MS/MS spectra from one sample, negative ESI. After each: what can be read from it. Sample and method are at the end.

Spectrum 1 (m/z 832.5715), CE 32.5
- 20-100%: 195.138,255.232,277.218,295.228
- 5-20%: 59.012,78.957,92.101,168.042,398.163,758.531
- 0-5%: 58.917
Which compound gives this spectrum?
[M+CH3COO]- of C42H80NO9P. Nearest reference: PC 34:2;O; the fit is partial. Elutes at 2.9 min.
Annotated peaks: m/z 168.042 C4H11NO4P-; m/z 195.138 C12H19O2-; m/z 255.232 C16H31O2-; m/z 295.228 C18H31O3-; m/z 758.531 C41H77NO9P- (C3H6O2 lost)

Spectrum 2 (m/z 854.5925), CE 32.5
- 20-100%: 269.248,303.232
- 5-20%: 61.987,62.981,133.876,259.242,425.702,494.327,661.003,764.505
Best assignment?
The ion is C47H85NO10P-. Class: Glycerophospholipids. Elutes at 3.4 min.
Annotated peaks: m/z 259.242 C19H31-; m/z 269.248 C17H33O2-; m/z 303.232 C20H31O2-

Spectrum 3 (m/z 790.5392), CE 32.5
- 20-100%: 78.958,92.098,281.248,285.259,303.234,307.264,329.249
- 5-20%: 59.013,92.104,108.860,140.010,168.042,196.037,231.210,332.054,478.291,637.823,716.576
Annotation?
Level 3: PE 18:1_22:5 | C45H78NO8P | [M-H]-. Elutes at 3.4 min.
Annotated peaks: m/z 59.013 C2H3O2-; m/z 140.010 C2H7NO4P-; m/z 168.042 C4H11NO4P-; m/z 196.037 C5H11NO5P-; m/z 281.248 C18H33O2-; m/z 332.054 C12H15NO8P-; m/z 478.291 C23H45NO7P-

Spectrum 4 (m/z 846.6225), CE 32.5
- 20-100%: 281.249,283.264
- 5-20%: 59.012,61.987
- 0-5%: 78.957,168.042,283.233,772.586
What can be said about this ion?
Fragments are those of a phosphatidylcholine. Mass fits PC 18:0_18:1, C44H86NO8P, as [M+CH3COO]-. Elutes at 3.5 min.
Annotated peaks: m/z 168.042 C4H11NO4P-; m/z 283.264 C18H35O2-

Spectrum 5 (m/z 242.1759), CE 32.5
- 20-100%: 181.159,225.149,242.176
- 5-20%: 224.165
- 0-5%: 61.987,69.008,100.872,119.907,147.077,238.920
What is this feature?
C13H24NO3-; most likely C13H25NO3 as [M-H]-. No structure assigned. Class: Fatty Acyls. Elutes at 2.8 min.
Annotated peaks: m/z 181.159 C12H21O- (CH3NO2 lost); m/z 224.165 C13H22NO2- (H2O lost); m/z 225.149 C13H21O3- (NH3 lost); m/z 242.176 C13H24NO3- (precursor)
Candidates for C13H25NO3 [M-H]-, with the chance of each: 13-amino-13-oxotridecanoic acid, NC(=O)CCCCCCCCCCCC(=O)O (in silico), p=0.17; other, p=0.83

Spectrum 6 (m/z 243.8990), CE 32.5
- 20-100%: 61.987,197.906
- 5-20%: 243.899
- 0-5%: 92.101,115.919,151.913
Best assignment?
Unknown. Elutes at 2.7 min.

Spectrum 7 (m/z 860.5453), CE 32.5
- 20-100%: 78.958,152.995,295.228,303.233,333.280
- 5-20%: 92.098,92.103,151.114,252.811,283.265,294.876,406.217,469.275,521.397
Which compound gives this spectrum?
C48H79NO10P-; most likely C48H80NO10P as [M-H]-. No structure assigned. Class: Glycerophospholipids. Elutes at 3.2 min.
Annotated peaks: m/z 152.995 C3H6O5P-; m/z 295.228 C21H29N-•; m/z 406.217 C29H28NO-; m/z 521.397 C35H53O3-

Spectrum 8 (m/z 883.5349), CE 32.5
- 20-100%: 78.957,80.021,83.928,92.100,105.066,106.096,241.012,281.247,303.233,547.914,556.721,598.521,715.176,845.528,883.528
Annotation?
Lipid: PI 18:1_20:4 (C47H81O13P, [M-H]-). Elutes at 3.1 min.
Annotated peaks: m/z 281.247 C18H33O2-; m/z 303.233 C20H31O2-; m/z 883.528 C47H80O13P- (precursor)

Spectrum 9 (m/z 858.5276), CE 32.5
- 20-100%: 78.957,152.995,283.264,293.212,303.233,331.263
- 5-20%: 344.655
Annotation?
C48H77NO10P-; most likely C48H78NO10P as [M-H]-. No structure assigned. Class: Glycerophospholipids. Elutes at 3.1 min.
Annotated peaks: m/z 152.995 C3H6O5P-; m/z 331.263 C22H35O2-

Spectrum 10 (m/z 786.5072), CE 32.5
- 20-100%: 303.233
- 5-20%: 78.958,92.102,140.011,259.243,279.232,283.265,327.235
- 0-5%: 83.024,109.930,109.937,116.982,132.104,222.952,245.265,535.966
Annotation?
[M+Na-2H]- of PE 38:5, C43H76NO8P. This ion alone may not settle the call. Elutes at 3.3 min.
Annotated peaks: m/z 279.232 C18H31O2-

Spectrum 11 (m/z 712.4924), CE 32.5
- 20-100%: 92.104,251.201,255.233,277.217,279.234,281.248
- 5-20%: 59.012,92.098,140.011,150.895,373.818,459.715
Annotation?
Fragments are those of a phosphatidylethanolamine. Mass fits PE 34:3, C39H72NO8P, as [M-H]-. Elutes at 3.3 min.
Annotated peaks: m/z 140.011 C2H7NO4P-; m/z 251.201 C16H27O2-; m/z 281.248 C18H33O2-

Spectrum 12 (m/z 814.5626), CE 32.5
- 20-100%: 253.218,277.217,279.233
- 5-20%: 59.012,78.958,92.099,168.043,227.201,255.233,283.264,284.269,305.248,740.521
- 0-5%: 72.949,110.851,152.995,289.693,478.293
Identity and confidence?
Fragments are those of a phosphatidylcholine. Mass fits PC 34:3, C42H78NO8P, as [M+CH3COO]-. Elutes at 3.3 min.
Annotated peaks: m/z 152.995 C3H6O5P-; m/z 168.043 C4H11NO4P-; m/z 227.201 C14H27O2-; m/z 277.217 C18H29O2-; m/z 279.233 C18H31O2-; m/z 478.293 C23H45NO7P-; m/z 740.521 C41H75NO8P- (C3H6O2 lost)

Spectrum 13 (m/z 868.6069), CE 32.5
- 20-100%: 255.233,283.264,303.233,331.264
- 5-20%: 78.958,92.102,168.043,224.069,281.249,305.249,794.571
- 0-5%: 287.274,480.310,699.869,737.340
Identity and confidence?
[M+CH3COO]- of PC 38:4, C46H84NO8P (rule-based lipid annotation). Elutes at 3.4 min.
Annotated peaks: m/z 168.043 C4H11NO4P-; m/z 224.069 C7H15NO5P-; m/z 255.233 C16H31O2-

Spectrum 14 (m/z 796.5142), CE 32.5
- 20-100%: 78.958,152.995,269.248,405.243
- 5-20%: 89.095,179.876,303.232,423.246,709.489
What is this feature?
C43H75NO10P-; most likely C43H76NO10P as [M-H]-. No structure assigned. Class: Glycerophospholipids. Elutes at 3.2 min.
Annotated peaks: m/z 152.995 C3H6O5P-; m/z 269.248 C17H33O2-; m/z 303.232 C20H31O2-; m/z 405.243 C27H33O3-

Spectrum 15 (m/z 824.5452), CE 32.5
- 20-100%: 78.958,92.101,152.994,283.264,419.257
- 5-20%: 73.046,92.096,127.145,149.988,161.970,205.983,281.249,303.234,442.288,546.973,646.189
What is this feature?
[M-H]- of PS 39:4, C45H80NO10P. Elutes at 3.2 min.
Annotated peaks: m/z 152.994 C3H6O5P-; m/z 283.264 C18H35O2-; m/z 419.257 C28H35O3-

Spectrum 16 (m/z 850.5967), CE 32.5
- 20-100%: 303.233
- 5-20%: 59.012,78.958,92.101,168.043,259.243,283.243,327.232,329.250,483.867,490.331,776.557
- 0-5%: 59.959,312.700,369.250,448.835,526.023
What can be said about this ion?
[M+CH3COO]- of PC O-38:6, C46H82NO7P. Elutes at 3.4 min.
Annotated peaks: m/z 168.043 C4H11NO4P-; m/z 259.243 C19H31-; m/z 283.243 C21H31-; m/z 327.232 C22H31O2-; m/z 776.557 C45H79NO7P- (C3H6O2 lost)

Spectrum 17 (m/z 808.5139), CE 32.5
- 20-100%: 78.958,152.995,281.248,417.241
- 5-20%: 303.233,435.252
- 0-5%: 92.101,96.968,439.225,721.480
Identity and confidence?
C44H75NO10P-; most likely C44H76NO10P as [M-H]-. No structure assigned. Class: Glycerophospholipids. Elutes at 3.1 min.
Annotated peaks: m/z 152.995 C3H6O5P-; m/z 281.248 C18H33O2-; m/z 417.241 C28H33O3-; m/z 435.252 C28H35O4-

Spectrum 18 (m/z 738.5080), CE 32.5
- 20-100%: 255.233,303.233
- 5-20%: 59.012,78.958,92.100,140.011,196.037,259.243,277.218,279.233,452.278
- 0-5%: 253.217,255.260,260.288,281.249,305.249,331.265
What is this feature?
Lipid: PE 16:0_20:4 (C41H74NO8P, [M-H]-). Elutes at 3.3 min.
Annotated peaks: m/z 140.011 C2H7NO4P-; m/z 196.037 C5H11NO5P-; m/z 255.233 C16H31O2-; m/z 279.233 C18H31O2-; m/z 452.278 C21H43NO7P-

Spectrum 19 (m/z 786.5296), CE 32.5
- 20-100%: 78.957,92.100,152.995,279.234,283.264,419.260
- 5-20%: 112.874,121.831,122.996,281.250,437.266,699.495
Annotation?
C42H77NO10P-; most likely C42H78NO10P as [M-H]-. No structure assigned. Class: Glycerophospholipids. Elutes at 3.2 min.
Annotated peaks: m/z 152.995 C3H6O5P-; m/z 283.264 C18H35O2-; m/z 419.260 C31H33N-•; m/z 437.266 C21H42O7P-; m/z 699.495 C39H72O8P- (C3H5NO2 lost)

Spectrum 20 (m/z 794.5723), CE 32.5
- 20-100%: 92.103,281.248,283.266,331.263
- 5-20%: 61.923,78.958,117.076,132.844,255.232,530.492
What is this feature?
C45H81NO8P-; most likely C45H82NO8P as [M-H]-. No structure assigned. Class: Glycerophospholipids. Elutes at 3.5 min.
Annotated peaks: m/z 255.232 C16H31O2-; m/z 281.248 C18H33O2-; m/z 331.263 C22H35O2-; m/z 530.492 C35H64NO2-

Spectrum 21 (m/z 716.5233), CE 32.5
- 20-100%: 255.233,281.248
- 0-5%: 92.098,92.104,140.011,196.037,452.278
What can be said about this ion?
Level 3: PE 16:0_18:1 | C39H76NO8P | [M-H]-. Elutes at 3.4 min.
Annotated peaks: m/z 140.011 C2H7NO4P-; m/z 255.233 C16H31O2-

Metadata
Organism or sample type: Homo sapiens
Mass spectrometer: Thermo Q Exactive Orbitrap
Preparation in this study: 10 million reticulocytes extracted in cold MeOH:MeCN:H2O (5:3:2); UHPLC-MS on Thermo Q Exactive, positive and negative polarity, metabolomics and lipidomics; LipidSearch for lipids.
Method: lipidomics, negative mode
Material: cultured CD34+-derived reticulocytes
Extract: MeOH:MeCN:H2O (5:3:2)
Project: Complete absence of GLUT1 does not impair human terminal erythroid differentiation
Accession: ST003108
